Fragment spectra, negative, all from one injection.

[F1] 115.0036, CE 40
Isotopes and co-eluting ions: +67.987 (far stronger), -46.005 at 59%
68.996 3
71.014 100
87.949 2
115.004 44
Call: Composition C4H3O4-; not identified further. RT 140 s.
Peak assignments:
71.014 C3H3O2- loss of CO2
115.004 precursor

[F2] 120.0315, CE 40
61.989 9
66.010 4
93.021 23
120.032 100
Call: Composition C4H2N5-; not identified further. RT 182 s.

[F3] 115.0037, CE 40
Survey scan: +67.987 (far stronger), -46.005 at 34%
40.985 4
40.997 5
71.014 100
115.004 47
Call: Composition C4H3O4-; not identified further. RT 136 s.
Peak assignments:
71.014 C3H3O2- loss of CO2
115.004 precursor

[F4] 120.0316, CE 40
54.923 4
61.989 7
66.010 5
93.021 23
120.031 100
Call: Composition C4H2N5-; not identified further. RT 159 s.

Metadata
Instrument: Thermo Orbitrap Exploris 240
Study design: Gastrolobium bilobum plants were studied to find the biosynthetic pathway leading to fluoroacetate. Plants were grown with or without sodium fluoride or fed 13C-labelled precursors, and different tissues were extracted and analysed by untargeted HILIC LC-MS.
Sample: run type: pooled QC; material: Plant; chromatography: HILIC; Acquity BEH (50 mm length × 2.1 mm i.d. 1.7 µm particle size); tissue factor: Pooled Sample
Title: Untargeted analysis of Gastrolobium bilobum
